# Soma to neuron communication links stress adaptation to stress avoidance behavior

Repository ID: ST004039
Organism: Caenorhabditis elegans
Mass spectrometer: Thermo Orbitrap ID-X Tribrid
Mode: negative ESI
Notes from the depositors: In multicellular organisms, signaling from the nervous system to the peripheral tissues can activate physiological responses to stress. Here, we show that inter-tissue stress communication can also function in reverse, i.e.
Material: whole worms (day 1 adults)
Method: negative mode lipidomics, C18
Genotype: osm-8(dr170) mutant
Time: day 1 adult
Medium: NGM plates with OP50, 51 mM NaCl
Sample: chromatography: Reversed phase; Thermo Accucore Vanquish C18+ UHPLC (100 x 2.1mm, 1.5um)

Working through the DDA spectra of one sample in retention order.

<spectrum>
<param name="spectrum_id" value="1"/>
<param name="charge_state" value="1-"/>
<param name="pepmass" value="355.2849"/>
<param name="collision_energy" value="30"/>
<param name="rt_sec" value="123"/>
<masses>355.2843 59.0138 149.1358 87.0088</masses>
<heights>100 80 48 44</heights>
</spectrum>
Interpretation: The ion is C21H39O4-.
Peak assignments: 355.2843 C21H39O4- (precursor) | 87.0088 C3H3O3- | 59.0138 C2H3O2-

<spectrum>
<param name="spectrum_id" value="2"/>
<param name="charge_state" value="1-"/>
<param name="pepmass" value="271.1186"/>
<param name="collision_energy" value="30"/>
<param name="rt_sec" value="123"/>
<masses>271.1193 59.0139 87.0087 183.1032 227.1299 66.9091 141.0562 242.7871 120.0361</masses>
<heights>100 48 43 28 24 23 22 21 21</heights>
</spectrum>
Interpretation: The ion is C13H19O6-.
Peak assignments: 271.1193 C13H19O6- (precursor) | 227.1299 C12H19O4- (loss of CO2) | 183.1032 C10H15O3- (loss of C3H4O3) | 141.0562 C7H9O3- | 87.0087 C3H3O3- | 59.0139 C2H3O2-

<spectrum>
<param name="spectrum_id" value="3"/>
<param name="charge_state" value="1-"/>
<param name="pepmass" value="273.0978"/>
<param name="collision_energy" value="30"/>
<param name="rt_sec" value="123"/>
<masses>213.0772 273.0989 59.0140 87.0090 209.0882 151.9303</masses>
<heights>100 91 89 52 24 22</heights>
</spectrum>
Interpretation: The ion is C12H17O7-.
Peak assignments: 273.0989 C12H17O7- (precursor) | 213.0772 C10H13O5- (loss of C2H4O2) | 87.0090 C3H3O3- | 59.0140 C2H3O2-

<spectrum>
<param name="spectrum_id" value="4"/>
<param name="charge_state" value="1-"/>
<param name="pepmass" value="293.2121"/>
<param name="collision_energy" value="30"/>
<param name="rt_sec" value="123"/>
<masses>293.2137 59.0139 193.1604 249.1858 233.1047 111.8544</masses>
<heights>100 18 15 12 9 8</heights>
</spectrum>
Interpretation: The ion is C18H29O3-.
Peak assignments: 293.2137 C18H29O3- (precursor) | 249.1858 C16H25O2- (loss of C2H4O) | 193.1604 C13H21O- | 59.0139 C2H3O2-
Candidates for C18H30O3 [M-H]-, with the chance of each: COCC1(C)CCCC2(C)C1CCC13CCC(O)CC12O3 (0.05) | CCCCC1OCC2(COC(C)=O)C(C)C=C(C)C1C2C (0.04) | COC(=O)C=CC1C(C)(O)CCC2C(C)(C)CCCC21C (0.04) | not listed (0.87)

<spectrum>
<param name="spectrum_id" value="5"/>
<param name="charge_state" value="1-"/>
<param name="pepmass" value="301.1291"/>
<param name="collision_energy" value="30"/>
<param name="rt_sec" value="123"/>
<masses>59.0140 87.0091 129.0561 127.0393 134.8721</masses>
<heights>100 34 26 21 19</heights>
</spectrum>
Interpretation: The ion is C14H21O7-.
Peak assignments: 129.0561 C6H9O3- | 127.0393 C6H7O3- | 87.0091 C3H3O3- | 59.0140 C2H3O2-

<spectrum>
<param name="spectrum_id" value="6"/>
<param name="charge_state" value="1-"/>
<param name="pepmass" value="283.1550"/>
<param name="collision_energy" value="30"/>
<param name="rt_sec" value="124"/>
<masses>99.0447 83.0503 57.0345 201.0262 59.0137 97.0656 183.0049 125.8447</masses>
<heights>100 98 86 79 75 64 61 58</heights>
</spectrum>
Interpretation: The ion is C15H23O5-.
Peak assignments: 99.0447 C5H7O2- | 97.0656 C6H9O- | 83.0503 C5H7O- | 59.0137 C2H3O2- | 57.0345 C3H5O-

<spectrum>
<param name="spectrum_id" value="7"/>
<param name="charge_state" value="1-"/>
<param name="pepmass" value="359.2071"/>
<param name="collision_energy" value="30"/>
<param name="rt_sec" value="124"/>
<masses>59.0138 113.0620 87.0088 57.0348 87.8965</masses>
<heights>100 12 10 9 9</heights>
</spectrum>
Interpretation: The ion is C18H31O7-.
Peak assignments: 87.0088 C3H3O3- | 59.0138 C2H3O2- | 57.0348 C3H5O-

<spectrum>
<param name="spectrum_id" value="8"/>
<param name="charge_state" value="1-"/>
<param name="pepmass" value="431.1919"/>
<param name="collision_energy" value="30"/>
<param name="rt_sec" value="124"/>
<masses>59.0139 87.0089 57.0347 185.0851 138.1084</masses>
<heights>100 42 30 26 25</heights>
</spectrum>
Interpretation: The ion is C20H31O10-.
Peak assignments: 87.0089 C3H3O3- | 59.0139 C2H3O2- | 57.0347 C3H5O-

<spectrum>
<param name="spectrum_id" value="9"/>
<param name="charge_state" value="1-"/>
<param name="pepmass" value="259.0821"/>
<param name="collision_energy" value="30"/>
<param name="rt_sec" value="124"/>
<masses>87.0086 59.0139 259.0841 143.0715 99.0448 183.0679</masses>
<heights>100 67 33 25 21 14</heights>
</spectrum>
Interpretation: The ion is C11H15O7-.
Peak assignments: 259.0841 C11H15O7- (precursor) | 143.0715 C7H11O3- | 99.0448 C5H7O2- | 87.0086 C3H3O3- | 59.0139 C2H3O2-

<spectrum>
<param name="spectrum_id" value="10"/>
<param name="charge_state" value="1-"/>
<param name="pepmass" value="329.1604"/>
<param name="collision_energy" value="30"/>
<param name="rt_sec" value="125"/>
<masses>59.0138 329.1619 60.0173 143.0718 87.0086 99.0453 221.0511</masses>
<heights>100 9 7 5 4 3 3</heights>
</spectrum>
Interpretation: The ion is C16H25O7-. Another ion of the same compound would help confirm this.
Peak assignments: 329.1619 C16H25O7- (precursor) | 143.0718 C7H11O3- | 87.0086 C3H3O3- | 59.0138 C2H3O2-

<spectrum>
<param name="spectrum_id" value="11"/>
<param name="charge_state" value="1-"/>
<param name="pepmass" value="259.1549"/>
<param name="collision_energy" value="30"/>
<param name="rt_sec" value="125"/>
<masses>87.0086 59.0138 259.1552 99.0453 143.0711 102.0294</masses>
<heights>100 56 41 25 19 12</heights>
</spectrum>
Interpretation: The ion is C13H23O5-.
Peak assignments: 259.1552 C13H23O5- (precursor) | 143.0711 C7H11O3- | 99.0453 C5H7O2- | 87.0086 C3H3O3- | 59.0138 C2H3O2-

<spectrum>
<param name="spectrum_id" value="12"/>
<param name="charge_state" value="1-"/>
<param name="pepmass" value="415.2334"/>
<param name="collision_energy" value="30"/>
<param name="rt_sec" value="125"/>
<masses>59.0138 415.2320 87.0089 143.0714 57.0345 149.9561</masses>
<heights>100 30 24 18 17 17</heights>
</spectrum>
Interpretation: The ion is C21H35O8-.
Peak assignments: 415.2320 C21H35O8- (precursor) | 143.0714 C7H11O3- | 87.0089 C3H3O3- | 59.0138 C2H3O2- | 57.0345 C3H5O-

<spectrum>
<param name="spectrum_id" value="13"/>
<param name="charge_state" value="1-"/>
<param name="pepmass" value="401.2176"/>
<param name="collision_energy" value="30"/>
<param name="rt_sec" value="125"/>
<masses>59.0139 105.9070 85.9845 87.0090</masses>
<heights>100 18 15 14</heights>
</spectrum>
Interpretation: The ion is C20H33O8-.
Peak assignments: 87.0090 C3H3O3- | 59.0139 C2H3O2-

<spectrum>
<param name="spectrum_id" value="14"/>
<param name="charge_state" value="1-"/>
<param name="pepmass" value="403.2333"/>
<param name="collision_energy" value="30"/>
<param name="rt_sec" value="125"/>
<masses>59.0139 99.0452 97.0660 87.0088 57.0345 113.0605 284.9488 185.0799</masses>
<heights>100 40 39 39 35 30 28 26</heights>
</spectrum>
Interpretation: The ion is C20H35O8-.
Peak assignments: 113.0605 C6H9O2- | 99.0452 C5H7O2- | 97.0660 C6H9O- | 87.0088 C3H3O3- | 59.0139 C2H3O2- | 57.0345 C3H5O-

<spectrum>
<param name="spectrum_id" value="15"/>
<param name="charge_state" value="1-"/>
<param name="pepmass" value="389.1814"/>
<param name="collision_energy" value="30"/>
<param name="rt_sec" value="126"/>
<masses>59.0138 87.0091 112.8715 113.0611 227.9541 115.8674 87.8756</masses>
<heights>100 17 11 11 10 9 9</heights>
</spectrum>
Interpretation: The ion is C18H29O9-.
Peak assignments: 113.0611 C6H9O2- | 87.0091 C3H3O3- | 59.0138 C2H3O2-

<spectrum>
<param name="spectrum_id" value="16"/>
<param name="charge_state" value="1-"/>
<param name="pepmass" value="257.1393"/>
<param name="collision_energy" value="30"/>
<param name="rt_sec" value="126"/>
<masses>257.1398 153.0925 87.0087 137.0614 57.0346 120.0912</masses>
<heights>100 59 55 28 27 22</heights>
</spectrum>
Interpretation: The ion is C13H21O5-.
Peak assignments: 257.1398 C13H21O5- (precursor) | 153.0925 C9H13O2- | 137.0614 C8H9O2- | 87.0087 C3H3O3- | 57.0346 C3H5O-

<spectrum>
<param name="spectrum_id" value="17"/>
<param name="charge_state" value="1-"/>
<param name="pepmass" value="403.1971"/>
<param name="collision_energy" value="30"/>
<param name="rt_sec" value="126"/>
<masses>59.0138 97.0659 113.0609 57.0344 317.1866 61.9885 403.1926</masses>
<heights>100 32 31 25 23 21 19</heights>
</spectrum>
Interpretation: The ion is C19H31O9-.
Peak assignments: 113.0609 C6H9O2- | 97.0659 C6H9O- | 59.0138 C2H3O2- | 57.0344 C3H5O-

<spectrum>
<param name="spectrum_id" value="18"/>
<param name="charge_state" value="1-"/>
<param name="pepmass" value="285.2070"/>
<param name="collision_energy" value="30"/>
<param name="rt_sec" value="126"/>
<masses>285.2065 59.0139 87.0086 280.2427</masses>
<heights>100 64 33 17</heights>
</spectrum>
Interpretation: The ion is C16H29O4-.
Peak assignments: 285.2065 C16H29O4- (precursor) | 87.0086 C3H3O3- | 59.0139 C2H3O2-
